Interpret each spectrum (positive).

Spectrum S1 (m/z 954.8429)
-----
Peak: 95.0849 / 27.0 "C7H11+"
Peak: 109.1007 / 21.7 "C8H13+"
Peak: 121.1007 / 17.6 "C9H13+"
Peak: 263.2362 / 17.2 "C18H31O+"
Peak: 321.3139 / 18.3 "C22H41O+"
Peak: 599.5016 / 80.3 "C39H67O4+"
Peak: 627.5323 / 18.1 "C41H71O4+"
Peak: 655.5640 / 33.5 "C43H75O4+"
Peak: 657.5793 / 100.0 "C43H77O4+"
Peak: 659.5948 / 36.4 "C43H79O4+"
-----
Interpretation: Level 3: TG 58:5 | C61H108O6 | [M+NH4]+. Eluted at 1709 s.

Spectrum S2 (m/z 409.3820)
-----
Peak: 95.0850 / 16.3 "C7H11+"
Peak: 109.1007 / 14.0 "C8H13+"
Peak: 123.1164 / 12.4 "C9H15+"
Peak: 135.1165 / 9.9 "C10H15+"
Peak: 137.1322 / 24.5 "C10H17+"
Peak: 149.1321 / 11.4 "C11H17+"
Peak: 257.2258 / 11.6 "C19H29+"
Peak: 271.2411 / 15.0 "C20H31+"
Peak: 285.2569 / 10.6 "C21H33+"
Peak: 409.3810 / 100.0 "C30H49+ (precursor)"
-----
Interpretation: Composition C30H49+; not identified further. Eluted at 2038 s.

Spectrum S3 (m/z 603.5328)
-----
Peak: 95.0850 / 83.2 "C7H11+"
Peak: 97.1006 / 49.2 "C7H13+"
Peak: 109.1008 / 59.5 "C8H13+"
Peak: 121.1008 / 69.2 "C9H13+"
Peak: 123.1165 / 24.8 "C9H15+"
Peak: 135.1165 / 73.1 "C10H15+"
Peak: 149.1321 / 35.9 "C11H17+"
Peak: 247.2414 / 31.7 "C18H31+"
Peak: 265.2519 / 56.4 "C18H33O+"
Peak: 603.5326 / 100.0 "C39H71O4+ (precursor)"
-----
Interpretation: Composition C39H71O4+; not identified further. Likely class: Glycerolipids. Eluted at 1705 s.

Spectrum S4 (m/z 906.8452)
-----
Peak: 95.0850 / 36.7 "C7H11+"
Peak: 97.1006 / 21.6 "C7H13+"
Peak: 109.1008 / 29.8 "C8H13+"
Peak: 123.1164 / 18.2 "C9H15+"
Peak: 549.4861 / 22.0 "C35H65O4+"
Peak: 577.5172 / 58.8 "C37H69O4+"
Peak: 605.5487 / 100.0 "C39H73O4+"
Peak: 607.5640 / 87.7 "C39H75O4+"
Peak: 633.5798 / 82.5 "C41H77O4+"
Peak: 635.5952 / 24.4 "C41H79O4+"
-----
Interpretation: triacylglycerol; TG 54:1; C57H108O6; [M+NH4]+. Eluted at 1782 s.

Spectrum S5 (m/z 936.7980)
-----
Peak: 95.0850 / 100.0 "C7H11+"
Peak: 109.1007 / 64.4 "C8H13+"
Peak: 119.0851 / 45.9 "C9H11+"
Peak: 121.1008 / 78.1 "C9H13+"
Peak: 135.1165 / 60.1 "C10H15+"
Peak: 339.2884 / 58.9 "C21H39O3+"
Peak: 589.5179 / 86.5 "C38H69O4+"
Peak: 591.5335 / 64.1 "C38H71O4+"
Peak: 613.5172 / 46.0 "C40H69O4+"
Peak: 615.5328 / 52.4 "C40H71O4+"
-----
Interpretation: Composition C60H106NO6+; not identified further. Likely class: Glycerolipids. Eluted at 1668 s.

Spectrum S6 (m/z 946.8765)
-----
Peak: 577.5665 / 27.4
Peak: 603.6052 / 27.6 "C41H79O2+"
Peak: 619.6073 / 24.3
Peak: 633.6404 / 26.6
Peak: 647.6167 / 100.0
Peak: 659.6241 / 21.1
Peak: 661.6467 / 27.2 "C44H85O3+"
Peak: 673.6373 / 32.7 "C44H83NO3+•"
Peak: 675.6748 / 27.7
Peak: 929.8780 / 30.5 "C60H115NO5+•"
-----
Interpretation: Composition C60H116NO6+; not identified further. Eluted at 1802 s.

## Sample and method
Source given for the study: soil microbial community
MS platform: LTQ Orbitrap Velos Pro
Time: 0 min after wet-up
Material: arid grassland soil
Treatment: dry soil, no rewetting
Method: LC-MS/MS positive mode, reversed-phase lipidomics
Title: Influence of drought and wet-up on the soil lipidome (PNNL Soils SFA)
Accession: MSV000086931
